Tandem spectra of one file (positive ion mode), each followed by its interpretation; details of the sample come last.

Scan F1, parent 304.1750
strong (>30%): 113.0602 [C6H9O2+]
medium (5-30%): 304.1747 [C14H26NO6+ (precursor)] 287.1498 [C14H23O6+] 69.0351
ID: Ion formula C14H26NO6+; adduct and structure open. Class: Carboxylic acids and derivatives. Eluted at 936 s.

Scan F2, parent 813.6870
strong (>30%): 813.6767 [C47H94N2O6P+ (precursor)]
medium (5-30%): 184.0727 [C5H15NO4P+]
weak (<5%): 811.1096 771.6288 753.5889 382.2625 371.3515 [C23H47O3+] 370.3515 341.2335 185.0754
ID: SM 42:2;O2, C47H93N2O6P, [M+H]+; sphingomyelin by its class-specific fragments. Sum composition; the individual chains are not resolved. Eluted at 681 s.

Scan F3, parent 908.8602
strong (>30%): 908.8541 607.5629 [C39H75O4+]
medium (5-30%): 663.6250 635.5973 [C41H79O4+] 579.5294
weak (<5%): 649.5942 551.5001 523.4740 [C33H63O4+]
ID: Lipid: TG 54:0 (C57H110O6, [M+NH4]+). Eluted at 681 s.

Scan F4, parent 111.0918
strong (>30%): 111.0922 [C6H11N2+ (precursor)] 96.0691
medium (5-30%): 95.0610 [C5H7N2+] 83.0612 [C4H7N2+] 81.0458 [C4H5N2+] 56.0526
weak (<5%): 70.0662 54.0378
ID: Ion formula C6H11N2+; adduct and structure open. Eluted at 691 s.

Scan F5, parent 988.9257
strong (>30%): 988.9208 [C63H122NO6+ (precursor)] 689.6428 [C45H85O4+]
medium (5-30%): 691.6577 [C45H87O4+] 687.6268 [C45H83O4+] 603.5317 [C39H71O4+]
weak (<5%): 717.6778 715.6588 [C47H87O4+] 605.5502 577.5166 [C37H69O4+] 575.5026 [C37H67O4+]
ID: Lipid: TG 60:2 (C63H118O6, [M+NH4]+). Sum composition; the individual chains are not resolved. Eluted at 699 s.

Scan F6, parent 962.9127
strong (>30%): 962.9043 [C61H120NO6+ (precursor)]
medium (5-30%): 689.6417 [C45H85O4+] 663.6264 [C43H83O4+] 661.6101 [C43H81O4+] 577.5167 [C37H69O4+]
weak (<5%): 717.6679 691.6560 677.6404 605.5445 563.5022 549.4864 [C35H65O4+]
ID: Lipid: TG 58:1 (C61H116O6, [M+NH4]+). Eluted at 698 s.

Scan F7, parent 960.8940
strong (>30%): 960.8925 [C61H118NO6+ (precursor)]
medium (5-30%): 687.6260 [C45H83O4+] 663.6259 [C43H83O4+] 661.6090 659.5962 [C43H79O4+] 603.5325 [C39H71O4+] 575.5020 [C37H67O4+]
weak (<5%): 943.8783 943.8215 689.6436 [C45H85O4+] 631.5609 605.5469 577.5172 [C37H69O4+]
ID: Lipid: TG 58:2 (C61H114O6, [M+NH4]+). Only the total of carbons and double bonds is known. Eluted at 682 s.

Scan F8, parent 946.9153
strong (>30%): 946.9105 [C61H120NO5+ (precursor)] 673.6467 [C45H85O3+] 647.6294
medium (5-30%): 929.8860 [C61H117O5+] 675.6611 649.6475 603.5323
weak (<5%): 645.6143 577.5164 369.3512
ID: [M+NH4]+ of C61H116O5. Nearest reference: TG O-58:2; the fit is partial. Sum composition; the individual chains are not resolved. Eluted at 711 s.

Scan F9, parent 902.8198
strong (>30%): 902.8112 [C57H108NO6+ (precursor)] 603.5326 [C39H71O4+]
weak (<5%): 605.5388 601.5187
ID: Lipid: TG 54:3 (C57H104O6, [M+NH4]+). Only the total of carbons and double bonds is known. Eluted at 956 s.

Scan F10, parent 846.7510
strong (>30%): 846.7503 [C53H100NO6+ (precursor)]
medium (5-30%): 829.7183 788.6086 788.5851 661.5966 601.5080 [C38H67NO4+•] 575.5027 [C37H67O4+] 573.4852 [C37H65O4+] 549.4875 [C35H65O4+] 547.4747 [C35H63O4+]
weak (<5%): 829.5784 788.6479 787.5273 786.8324 784.9589 784.8997 742.7864 561.4932 551.5084 313.2792 195.0354 59.0627
ID: Ion formula C53H100NO6+; adduct and structure open. Class: Glycerolipids. Eluted at 849 s.

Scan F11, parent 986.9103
strong (>30%): 986.9086 [C63H120NO6+ (precursor)]
medium (5-30%): 689.6426 [C45H85O4+] 687.6245 603.5325 [C39H71O4+] 601.5177 [C39H69O4+]
weak (<5%): 969.8826 [C63H117O6+] 713.6417 [C47H85O4+] 685.6093 575.5029 [C37H67O4+]
ID: Lipid: TG 60:3 (C63H116O6, [M+NH4]+). Eluted at 685 s.

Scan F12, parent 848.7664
strong (>30%): 848.7656 [C53H102NO6+ (precursor)]
medium (5-30%): 577.5145 575.5022 [C37H67O4+] 551.4999 549.4870 [C35H65O4+]
weak (<5%): 831.7424 831.7117 790.6028 603.5321 [C39H71O4+] 589.5153 563.5007 [C36H67O4+]
ID: triacylglycerol; TG 50:2; C53H98O6; [M+NH4]+. Eluted at 741 s.

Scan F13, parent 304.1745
strong (>30%): 113.0600 [C6H9O2+]
medium (5-30%): 304.1748 [C14H26NO6+ (precursor)] 287.1481 [C14H23O6+] 69.0355
weak (<5%): 98.9761
ID: Ion formula C14H26NO6+; adduct and structure open. Eluted at 1117 s.

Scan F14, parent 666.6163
strong (>30%): 666.6174 [C45H80NO2+ (precursor)] 369.3510 [C27H45+]
weak (<5%): 161.1332
ID: cholesteryl ester; CE 18:2; C45H76O2; [M+NH4]+. Double-bond position and branching are not determined. Eluted at 965 s.

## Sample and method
Organism or sample type: Homo sapiens
Material: fasted plasma
Clinical group: bipolar disorder (type I)
Method: positive mode QTOF
Project: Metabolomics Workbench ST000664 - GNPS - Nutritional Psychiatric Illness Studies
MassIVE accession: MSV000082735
